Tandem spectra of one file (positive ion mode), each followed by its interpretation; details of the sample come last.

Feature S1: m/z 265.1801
[233.1539,999] <C15H21O2+ loss of CH4O>, [205.1590,210] <C14H21O+ loss of C2H4O2>, [187.1483,174] <C14H19+ loss of C2H6O3>, [131.0857,170] <C10H11+>, [177.0912,151] <C11H13O2+ loss of C5H12O>
[145.1013,139] <C11H13+>, [265.1809,133] <C16H25O3+ precursor>, [159.1171,121] <C12H15+>, [183.1167,110] <C14H15+ loss of C2H10O3>, [173.1328,95] <C13H17+ loss of C3H8O3>
[91.0543,83] <C7H7+>, [149.0963,81] <C10H13O+>, [95.0856,80] <C7H11+>, [121.1012,78] <C9H13+>, [201.1274,75] <C14H17O+ loss of C2H8O2>
[81.0701,72] <C6H9+>, [117.0701,69] <C9H9+>, [143.0704,69], [119.0856,64] <C9H11+>, [93.0700,63] <C7H9+>
[107.0856,57] <C8H11+>, [141.0700,53], [191.1432,53] <C13H19O+ loss of C3H6O2>, [135.0806,53] <C9H11O+>, [133.1013,53] <C10H13+>
[123.0805,52] <C8H11O+>, [105.0700,49] <C8H9+>, [109.1014,49] <C8H13+>
Assignment: Level 3: related to the [M+H-2H2O]+ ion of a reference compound, COC(=O)C1=CC(O)C23OOC1CC2(C)CCC3C(C)C, with +H4 (+4.0313 Da). Ion formula C16H25O3+. Treat the relationship as a lead only. RT = 10.2 min

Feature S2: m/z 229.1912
[201.1963,999] <C11H25N2O+ loss of CO>, [130.1592,393] <C8H20N+ loss of C4H5NO2>, [184.1698,350] <C11H22NO+ loss of CH3NO>, [229.1915,101] <C12H25N2O2+ precursor>, [172.1696,81] <C10H22NO+ loss of C2H3NO>
[100.0394,66] <C4H6NO2+>
Assignment: Ion C12H25N2O2+, likely [M+H]+ of C12H24N2O2; structure open. Estimated probability 0.76. RT = 7.0 min

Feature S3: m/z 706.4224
[115.0755,999] <C6H11O2+>, [117.0547,590] <C5H9O3+>, [127.0755,205] <C7H11O2+>, [89.0599,140] <C4H9O2+>, [101.0599,129] <C5H9O2+>
[133.0861,84] <C6H13O3+>, [161.0805,57] <C7H13O4+>, [99.0442,40], [184.0736,39], [706.4216,38] <C31H64NO16+ precursor>
[83.0494,35], [95.0492,34], [109.0646,31]
Assignment: Ion C31H64NO16+, likely [M+NH4]+ of C31H60O16; structure open. Estimated probability 0.92. RT = 6.9 min

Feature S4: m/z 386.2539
[99.0442,999] <C5H7O2+>, [319.1909,789] <C19H27O4+ loss of CH9NO2>, [153.0548,694] <C8H9O3+>, [109.1013,672] <C8H13+>, [119.0857,669] <C9H11+>
[121.1014,649] <C9H13+>, [95.0857,648] <C7H11+>, [101.0599,600] <C5H9O2+>, [107.0857,594] <C8H11+>, [287.1645,569] <C18H23O3+ loss of C2H13NO3>
[269.1539,552] <C18H21O2+>, [105.0700,530] <C8H9+>, [93.0700,523] <C7H9+>, [81.0701,518] <C6H9+>, [133.1012,508] <C10H13+>
[131.0704,503] <C6H11O3+>, [131.0858,497] <C10H11+>, [145.1012,488] <C11H13+>, [85.0287,470] <C4H5O2+>, [85.0650,446] <C5H9O+>
[301.1803,436] <C19H25O3+ loss of CH11NO3>, [159.1169,432] <C12H15+>, [91.0542,412] <C7H7+>, [337.1644,408], [123.0805,405] <C8H11O+>
[333.2430,397], [163.1122,387] <C11H15O+>, [147.1167,386] <C11H15+>
Assignment: Ion C20H36NO6+, likely [M+NH4]+ of C20H32O6; structure open. Estimated probability 0.98. RT = 9.6 min.
Ranked candidates for C20H32O6 [M+NH4]+: Platenolide A, CCC1CC(C)C(=O)C=CC=CCC(C)OC(=O)CC(O)C(OC)C1O, p=0.19; not listed, p=0.81

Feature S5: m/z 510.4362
[255.2322,999] <C16H31O2+>, [283.1756,309] <C12H27O7+>, [89.0598,252], [133.0859,222], [177.1123,93]
[510.4365,73] <C27H60NO7+ precursor>, [95.0856,68] <C7H11+>, [313.0991,67], [313.0597,61], [313.0106,58]
[195.1222,50] <C8H19O5+>, [237.1648,48], [133.1013,45] <C10H13+>, [81.0701,43] <C6H9+>, [121.1012,41] <C9H13+>
[313.1302,37], [145.1018,35], [83.0852,34], [109.1022,31], [174.9108,31]
Assignment: Ion C27H60NO7+, likely [M+NH4]+ of C27H56O7; structure open. Estimated probability 0.95. RT = 10.9 min.
Ranked candidates for C27H56O7 [M+NH4]+: CCCCCCCCCCCCCCCOCCOCCOCCOCCOCCOCCO, p=0.46; not listed, p=0.54

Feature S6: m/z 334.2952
[135.0653,999] <C5H11O4+>, [117.0547,949] <C5H9O3+>, [103.0391,567] <C4H7O3+>, [75.0443,37]
Assignment: Ion formula C18H40NO4+; adduct and structure open. Estimated probability 1.00. RT = 11.1 min

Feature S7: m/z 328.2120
[275.1643,999] <C17H23O3+ loss of 2 H2O + NH3>, [293.1749,727] <C17H25O4+ loss of H2O + NH3>, [229.1589,594] <C16H21O+ loss of CH9NO4>, [311.1855,392] <C17H27O5+ loss of NH3>, [247.1694,378] <C16H23O2+ loss of CH7NO3>
[149.0962,354] <C10H13O+>, [257.1537,274] <C17H21O2+ loss of H9NO3>, [201.1638,219], [191.1067,139], [219.1018,121]
[215.1432,110] <C15H19O+>, [107.0856,98] <C8H11+>, [265.1800,97] <C16H25O3+ loss of CH5NO2>, [233.1174,80], [231.1746,72]
[187.1482,71], [199.1482,70], [161.1325,57] <C12H17+>, [121.1012,51] <C9H13+>, [159.1169,50] <C12H15+>
[233.1537,50] <C15H21O2+ loss of C2H9NO3>, [189.1275,49], [249.1851,49], [165.0911,49] <C10H13O2+>, [175.1119,48] <C12H15O+>
[187.1120,45], [213.1638,42], [145.1012,39] <C11H13+>
Assignment: Level 3: related to the [M+NH4]+ ion of Isolactarorufin, CC1(C)CC2C(C1)C(C)(O)C13CC1(COC3=O)C2O, with +C2H4O (+44.0262 Da). So [M+NH4]+ of C17H26O5. The scaffold is a hypothesis. RT = 9.0 min

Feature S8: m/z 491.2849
[273.1699,999] <C14H25O5+>, [201.1122,853] <C10H17O4+>, [111.0442,593] <C6H7O2+>, [401.2174,429] <C20H33O8+ loss of C4H10O2>, [129.0547,322] <C6H9O3+>
[101.0598,253] <C5H9O2+>, [473.2753,171] <C24H41O9+ loss of H2O>, [83.0494,121] <C5H7O+>, [147.0653,115] <C6H11O4+>, [183.1018,112] <C10H15O3+>
[255.1595,71] <C14H23O4+>, [165.0911,49] <C10H13O2+>, [137.0964,33]
Assignment: Ion C24H43O10+, likely [M+H]+ of C24H42O10; structure open. Likely class: Carboxylic acids and derivatives. Estimated probability 0.98. RT = 8.6 min.
Ranked candidates for C24H42O10 [M+H]+: O=C(CCCCC(=O)OCCCCOC(=O)CCCCC(=O)OCCCCO)OCCCCO, p=0.44; not listed, p=0.56

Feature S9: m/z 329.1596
[101.0598,999] <C5H9O2+>, [129.0547,552] <C6H9O3+>, [159.1168,220] <C12H15+>, [297.1853,218], [105.0703,197] <C8H9+>
[97.0650,193] <C6H9O+>, [107.0857,184] <C8H11+>, [143.0857,183] <C11H11+>, [133.1010,172] <C10H13+>, [145.1017,170] <C11H13+>
[95.0858,164] <C7H11+>, [121.1014,156] <C9H13+>, [93.0701,155] <C7H9+>, [131.0859,150] <C10H11+>, [129.0692,149] <C10H9+>
[157.1012,148] <C12H13+>, [173.1325,146] <C13H17+>, [81.0700,145] <C6H9+>, [119.0855,139] <C9H11+>, [185.1327,132] <C14H17+>
[147.1167,126] <C11H15+>, [91.0542,126] <C7H7+>, [297.1486,126], [117.0698,123] <C9H9+>, [129.0183,122] <C5H5O4+>
[79.0546,122] <C6H7+>, [149.0962,120] <C10H13O+>, [269.1908,117]
Assignment: Ion formula C16H25O7+; adduct and structure open. Estimated probability 0.97. RT = 10.7 min

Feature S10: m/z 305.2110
[305.2117,999] <C19H29O3+ precursor>, [149.0963,813] <C10H13O+>, [163.1119,237] <C11H15O+>, [95.0856,107] <C7H11+>, [137.0961,101] <C9H13O+>
[135.0806,86] <C9H11O+>, [93.0699,81] <C7H9+>, [177.1276,80], [109.1014,75] <C8H13+>, [273.1852,70]
[109.0650,70] <C7H9O+>, [119.0856,58] <C9H11+>, [107.0856,54] <C8H11+>, [81.0701,53] <C6H9+>, [151.1120,51]
[121.1014,47] <C9H13+>, [175.1119,44] <C12H15O+>, [133.1013,43] <C10H13+>, [161.0966,40] <C11H13O+>, [147.1168,39] <C11H15+>
[287.2374,37], [185.1319,31], [91.0543,31], [145.1007,31] <C11H13+>, [105.0697,31] <C8H9+>
[287.2015,30], [135.1169,28] <C10H15+>, [255.1749,27]
Assignment: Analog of 7-ethenyl-1,4a,7-trimethyl-3,4,6,8,8a,9,10,10a-octahydro-2H-phenanthrene-1-carboxylic acid (C=CC1(C)CC=C2C(CCC3C(C)(C(=O)O)CCCC23C)C1); mass difference +1.9793, +O -CH2. Likely C19H28O3, observed as [M+H]+. The formula is firmer than the structure. RT = 10.7 min

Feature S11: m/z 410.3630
[309.2791,999] <C20H37O2+>, [89.0598,116], [239.1490,104], [133.0860,78], [95.0857,61] <C7H11+>
[81.0701,57] <C6H9+>, [83.0857,54] <C6H11+>, [410.3630,54] <C25H48NO3+ precursor>, [121.1012,44] <C9H13+>, [119.0856,41] <C9H11+>
[109.1013,39], [97.1012,37], [107.0856,34]
Assignment: Ion C25H48NO3+, likely [M]+ of C25H48NO3; structure open. Estimated probability 0.82. RT = 10.3 min.
Ranked candidates for C25H48NO3 [M]+: CCCCCCCCC=CCCCCCCCC(=O)OCC[N+]1(C)CCOCC1 (in silico), p=0.10; not listed, p=0.90

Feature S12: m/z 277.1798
[277.1803,999] <C17H25O3+ precursor>, [203.1432,713] <C14H19O+ loss of C3H6O2>, [161.0962,380] <C11H13O+>, [221.1176,296] <C13H17O3+ loss of C4H8>, [217.1588,219] <C15H21O+ loss of C2H4O2>
[221.1526,122], [245.1537,118], [147.0804,64] <C10H11O+>, [179.1066,60] <C11H15O2+ loss of C6H10O>, [119.0856,58] <C9H11+>
[133.1013,55] <C10H13+>, [135.0805,48], [185.1327,48] <C14H17+ loss of C3H8O3>, [189.0910,45], [199.1483,44] <C15H19+ loss of C2H6O3>
[175.1119,39] <C12H15O+>, [97.0649,39], [95.0856,39] <C7H11+>, [143.0856,39] <C11H11+>, [157.1013,38] <C12H13+>
[107.0856,38] <C8H11+>, [149.0962,37], [105.0699,34] <C8H9+>, [121.1012,32] <C9H13+>, [145.1014,32] <C11H13+>
[147.1170,31] <C11H15+>, [177.1274,29] <C12H17O+>, [209.1172,27]
Assignment: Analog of Terrecyclic Acid (C=C1C(=O)CC2C3CCC(C(=O)O)C12CC3(C)C); mass difference +28.0313, +C2H4. Likely C17H24O3, observed as [M+H]+. The formula is firmer than the structure. RT = 10.5 min

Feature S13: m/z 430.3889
[311.2948,999] <C20H39O2+>, [430.3893,270] <C25H52NO4+ precursor>, [297.2794,42] <C19H37O2+>, [95.0857,31]
Assignment: Ion formula C25H52NO4+; adduct and structure open. Estimated probability 0.99. RT = 10.5 min

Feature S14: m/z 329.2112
[329.2112,999] <C21H29O3+ precursor>, [297.1851,833], [95.0493,559] <C6H7O+>, [93.0700,426] <C7H9+>, [95.0857,397] <C7H11+>
[101.0598,385] <C5H9O2+>, [105.0701,375] <C8H9+>, [81.0701,349] <C6H9+>, [131.0857,347] <C10H11+>, [91.0544,339] <C7H7+>
[185.1329,314] <C14H17+>, [107.0857,307] <C8H11+>, [143.0859,303] <C11H11+>, [145.1013,302] <C11H13+>, [119.0857,280] <C9H11+>
[133.1014,271] <C10H13+>, [269.1903,270], [169.1013,267] <C13H13+>, [79.0545,264] <C6H7+>, [117.0702,254] <C9H9+>
[129.0700,251] <C10H9+>, [255.1752,241], [83.0492,236] <C5H7O+>, [129.0551,235], [135.0808,232] <C9H11O+>
[161.0964,230] <C11H13O+>, [157.1012,228] <C12H13+>, [109.1013,226] <C8H13+>
Assignment: Level 3: related to the [M+H]+ ion of dydrogesterone, CC(=O)C1CCC2C3C=CC4=CC(=O)CCC4(C)C3CCC12C, with +O (+15.9949 Da). Ion C21H29O3+, neutral C21H28O3. Treat the relationship as a lead only. RT = 10.6 min

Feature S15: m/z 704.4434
[117.0547,999] <C5H9O3+>, [157.1224,821] <C9H17O2+>, [125.0962,595] <C8H13O+>, [97.1013,385] <C7H13+>, [89.0599,343] <C4H9O2+>
[133.0860,269] <C6H13O3+>, [161.0812,122] <C7H13O4+>, [169.1223,107] <C10H17O2+>, [107.0854,75] <C8H11+>, [83.0858,74] <C6H11+>
[177.1128,71] <C8H17O4+>, [184.0733,60], [704.4413,57] <C32H66NO15+ precursor>, [87.0441,54] <C4H7O2+>, [99.0441,46] <C5H7O2+>
[81.0700,40], [95.0493,31], [95.0858,30]
Assignment: Ion C32H66NO15+, likely [M+NH4]+ of C32H62O15; structure open. Estimated probability 0.99. RT = 8.7 min

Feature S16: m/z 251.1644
[219.1382,999] <C14H19O2+ loss of CH4O>, [173.1327,456] <C13H17+ loss of C2H6O3>, [145.1013,182] <C11H13+>, [251.1645,178] <C15H23O3+ precursor>, [191.1068,155] <C12H15O2+ loss of C3H8O>
[177.1275,140] <C12H17O+ loss of C3H6O2>, [191.1430,137] <C13H19O+ loss of C2H4O2>, [131.0856,121] <C10H11+>, [173.0965,94] <C12H13O+ loss of C3H10O2>, [205.1227,92] <C13H17O2+ loss of C2H6O>
[219.1022,89], [177.0913,85] <C11H13O2+ loss of C4H10O>, [233.1540,85] <C15H21O2+ loss of H2O>, [149.0962,75] <C10H13O+>, [233.1188,73]
[159.1170,69] <C12H15+ loss of C3H8O3>, [163.1118,66] <C11H15O+ loss of C4H8O2>, [119.0857,66] <C9H11+>, [135.0807,60] <C9H11O+>, [159.0806,59]
[107.0857,57] <C8H11+>, [121.1012,56] <C9H13+>, [93.0699,55] <C7H9+>, [163.0753,49], [191.0704,49]
[105.0700,49] <C8H9+>, [159.0440,48], [147.1170,47] <C11H15+>
Assignment: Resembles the [M+H]+ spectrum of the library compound (CC(C(=O)O)=C1CCC2(C)CCC(=O)C(C)C2C1=O, m/z 265.1434); the precursor differs by +H2 -O. Formula C15H22O3, [M+H]+. Reads as a carbonyl reduced to CH2. Treat the relationship as a lead only. RT = 7.3 min

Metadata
Source given for the study: Ocean Environmental Samples
Mass spectrometer: Q Exactive
Study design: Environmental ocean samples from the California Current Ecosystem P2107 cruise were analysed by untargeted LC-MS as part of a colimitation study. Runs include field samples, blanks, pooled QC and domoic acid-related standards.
Method: Q Exactive
Study: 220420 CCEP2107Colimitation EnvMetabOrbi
